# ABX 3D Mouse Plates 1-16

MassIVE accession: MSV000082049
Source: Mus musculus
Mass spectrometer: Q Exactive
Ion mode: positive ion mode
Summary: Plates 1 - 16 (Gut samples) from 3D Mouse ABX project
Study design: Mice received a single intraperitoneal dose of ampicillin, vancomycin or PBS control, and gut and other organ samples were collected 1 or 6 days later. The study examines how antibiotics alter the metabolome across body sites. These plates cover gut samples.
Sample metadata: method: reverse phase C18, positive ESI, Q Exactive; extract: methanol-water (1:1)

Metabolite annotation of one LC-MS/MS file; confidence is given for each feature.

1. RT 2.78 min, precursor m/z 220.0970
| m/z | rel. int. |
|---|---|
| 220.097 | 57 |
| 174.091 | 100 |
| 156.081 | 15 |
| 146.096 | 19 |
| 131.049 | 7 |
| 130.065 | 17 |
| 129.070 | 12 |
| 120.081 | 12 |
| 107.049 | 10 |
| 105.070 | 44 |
Fragment formulas: 174.091 C11H12NO+, 105.070 C8H9+. Ion formula C12H14NO3+; adduct and structure open. Class: Carboxylic acids and derivatives.

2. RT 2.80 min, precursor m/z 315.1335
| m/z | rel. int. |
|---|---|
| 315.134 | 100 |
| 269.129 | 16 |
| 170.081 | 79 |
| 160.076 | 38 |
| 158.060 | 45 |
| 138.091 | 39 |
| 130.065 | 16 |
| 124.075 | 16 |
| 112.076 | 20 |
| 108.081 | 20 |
Ion C17H19N2O4+, likely [M+H]+ of C17H18N2O4; structure open.

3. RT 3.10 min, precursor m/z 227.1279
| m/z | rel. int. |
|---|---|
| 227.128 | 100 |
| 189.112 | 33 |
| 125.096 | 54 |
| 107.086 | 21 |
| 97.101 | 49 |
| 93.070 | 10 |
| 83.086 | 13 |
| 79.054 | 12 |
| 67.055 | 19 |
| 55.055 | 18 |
Fragments: 189.112 C9H17O4+, 125.096 C8H13O+, 97.101 C7H13+. Ion formula C12H19O4+; adduct and structure open.

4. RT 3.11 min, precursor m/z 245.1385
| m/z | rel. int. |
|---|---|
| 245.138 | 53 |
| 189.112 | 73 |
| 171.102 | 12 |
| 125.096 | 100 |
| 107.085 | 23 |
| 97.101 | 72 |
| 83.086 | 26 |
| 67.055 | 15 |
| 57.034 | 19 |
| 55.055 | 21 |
Ion formula C12H21O5+; adduct and structure open.

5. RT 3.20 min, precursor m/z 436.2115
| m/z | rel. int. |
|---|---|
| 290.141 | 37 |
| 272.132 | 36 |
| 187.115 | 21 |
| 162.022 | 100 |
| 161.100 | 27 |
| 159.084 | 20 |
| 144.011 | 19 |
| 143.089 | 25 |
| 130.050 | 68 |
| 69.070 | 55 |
Ion C18H34N3O7S+, likely [M+H]+ of C18H33N3O7S; structure open.

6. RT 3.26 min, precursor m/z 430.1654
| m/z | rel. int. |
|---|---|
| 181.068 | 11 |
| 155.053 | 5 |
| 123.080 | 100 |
Assigned ions: 181.068 C10H13OS+, 155.053 C8H11OS+, 123.080 C8H11O+. Formula C18H27N3O7S ([M+H]+), rings plus double bonds: 7. No structure assigned.

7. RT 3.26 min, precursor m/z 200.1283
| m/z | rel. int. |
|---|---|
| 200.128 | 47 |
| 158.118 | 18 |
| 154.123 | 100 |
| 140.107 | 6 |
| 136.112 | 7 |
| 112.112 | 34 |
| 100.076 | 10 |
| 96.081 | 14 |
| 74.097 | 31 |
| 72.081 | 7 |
Fragment formulas: 158.118 C8H16NO2+, 154.123 C9H16NO+, 112.112 C7H14N+, 74.097 C4H12N+. Ion C10H18NO3+, likely [M+H]+ of C10H17NO3; structure open.
Structure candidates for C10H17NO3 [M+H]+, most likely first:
- CC(=O)CC(C)=NC(C(=O)O)C(C)C (in silico) (0.15)
- not listed (0.85)

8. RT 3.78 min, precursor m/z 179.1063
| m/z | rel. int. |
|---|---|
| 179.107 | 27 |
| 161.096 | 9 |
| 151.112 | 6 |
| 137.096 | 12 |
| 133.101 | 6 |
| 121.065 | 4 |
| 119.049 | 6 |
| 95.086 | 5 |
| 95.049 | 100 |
Peaks explained: 137.096 C9H13O+, 95.049 C6H7O+. Ion formula C11H15O2+; adduct and structure open.

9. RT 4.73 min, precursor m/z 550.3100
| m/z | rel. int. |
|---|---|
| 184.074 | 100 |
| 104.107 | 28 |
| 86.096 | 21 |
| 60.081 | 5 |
Ion formula C26H49NO9P+; adduct and structure open.

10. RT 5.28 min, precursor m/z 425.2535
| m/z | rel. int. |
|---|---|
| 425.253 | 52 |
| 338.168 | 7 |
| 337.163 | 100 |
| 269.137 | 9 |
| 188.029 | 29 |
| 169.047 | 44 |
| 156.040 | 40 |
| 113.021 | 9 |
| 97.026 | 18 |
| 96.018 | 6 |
Ion C21H38NaO7+, likely [M+Na]+ of C21H38O7; structure open.

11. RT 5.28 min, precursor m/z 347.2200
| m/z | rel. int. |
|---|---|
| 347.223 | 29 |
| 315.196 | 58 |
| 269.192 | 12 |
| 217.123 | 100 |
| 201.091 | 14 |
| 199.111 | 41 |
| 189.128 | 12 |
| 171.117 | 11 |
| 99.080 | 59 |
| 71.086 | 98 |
Fragment formulas: 315.196 C20H27O3+, 217.123 C14H17O2+, 99.080 C6H11O+, 71.086 C5H11+. Ion formula C21H31O4+; adduct and structure open.
Structure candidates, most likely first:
- CCCCCC(=O)C=CC1C(O)CC(=O)C1CC=CCCCC(=O)OC as [M+H-H2O]+ (0.16)
- CCCCCC(=O)C=CC1=C(CC=CCCCC(=O)OC)C(=O)CC1 as [M+H]+ (in silico) (0.06)
- not listed (0.78)

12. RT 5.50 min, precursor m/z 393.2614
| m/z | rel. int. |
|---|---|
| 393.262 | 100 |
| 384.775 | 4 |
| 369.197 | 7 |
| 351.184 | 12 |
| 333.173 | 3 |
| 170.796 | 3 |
Unassigned.

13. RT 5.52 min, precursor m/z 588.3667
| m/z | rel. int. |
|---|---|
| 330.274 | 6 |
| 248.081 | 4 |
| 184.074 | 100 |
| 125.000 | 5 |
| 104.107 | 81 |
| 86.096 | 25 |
Lipid PC 22:3 (C30H54NO8P, [M+H]+); chains and positions are not fixed.

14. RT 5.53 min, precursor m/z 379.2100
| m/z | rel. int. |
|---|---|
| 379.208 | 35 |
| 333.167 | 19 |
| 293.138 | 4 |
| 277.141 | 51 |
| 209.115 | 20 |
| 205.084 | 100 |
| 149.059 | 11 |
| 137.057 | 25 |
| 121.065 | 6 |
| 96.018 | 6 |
Peaks explained: 277.141 C14H22NaO4+, 205.084 C10H14NaO3+. Ion C19H32NaO6+, likely [M+Na]+ of C19H32O6; structure open.

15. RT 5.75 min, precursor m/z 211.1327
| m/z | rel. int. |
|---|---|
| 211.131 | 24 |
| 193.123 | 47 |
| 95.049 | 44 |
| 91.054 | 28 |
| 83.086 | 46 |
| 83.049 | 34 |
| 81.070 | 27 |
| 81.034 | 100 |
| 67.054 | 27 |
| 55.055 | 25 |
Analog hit: Dodecanedioic acid | O=C(O)CCCCCCCCCCC(=O)O | [M+H-H2O]+ | delta -2.0157 | -H2. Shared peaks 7, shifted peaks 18. Ion formula C12H19O3+. The formula is firmer than the structure.

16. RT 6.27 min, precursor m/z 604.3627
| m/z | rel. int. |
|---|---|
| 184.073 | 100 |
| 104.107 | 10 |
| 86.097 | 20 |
Ion formula C30H55NO9P+; adduct and structure open.

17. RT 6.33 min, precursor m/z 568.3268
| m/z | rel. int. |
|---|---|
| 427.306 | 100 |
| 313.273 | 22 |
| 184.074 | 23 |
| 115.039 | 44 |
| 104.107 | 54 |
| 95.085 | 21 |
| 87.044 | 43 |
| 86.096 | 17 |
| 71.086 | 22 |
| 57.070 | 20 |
Fragments: 427.306 C24H43O6+, 115.039 C5H7O3+, 104.107 C5H14NO+. Ion formula C26H51NO10P+; adduct and structure open. Class: Glycerophospholipids.

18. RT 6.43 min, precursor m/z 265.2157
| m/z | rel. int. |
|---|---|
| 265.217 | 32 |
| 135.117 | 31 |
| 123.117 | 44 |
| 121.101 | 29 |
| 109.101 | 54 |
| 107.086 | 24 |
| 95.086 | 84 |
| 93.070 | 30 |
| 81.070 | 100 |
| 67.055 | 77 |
Assigned ions: 135.117 C10H15+, 123.117 C9H15+, 109.101 C8H13+, 95.086 C7H11+, 81.070 C6H9+, 67.055 C5H7+. Ion formula C17H29O2+; adduct and structure open.

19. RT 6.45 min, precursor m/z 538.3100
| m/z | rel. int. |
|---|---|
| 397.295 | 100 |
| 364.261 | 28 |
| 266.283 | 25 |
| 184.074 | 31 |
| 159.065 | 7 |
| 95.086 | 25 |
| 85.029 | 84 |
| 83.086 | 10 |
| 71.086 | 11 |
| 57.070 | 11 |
Ion formula C25H49NO9P+; adduct and structure open. Class: Glycerophospholipids.

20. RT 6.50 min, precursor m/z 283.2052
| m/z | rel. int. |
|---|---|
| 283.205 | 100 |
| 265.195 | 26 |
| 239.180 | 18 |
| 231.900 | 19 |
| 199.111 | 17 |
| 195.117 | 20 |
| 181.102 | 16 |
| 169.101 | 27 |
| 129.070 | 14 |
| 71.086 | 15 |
Ion formula C20H27O+; adduct and structure open.
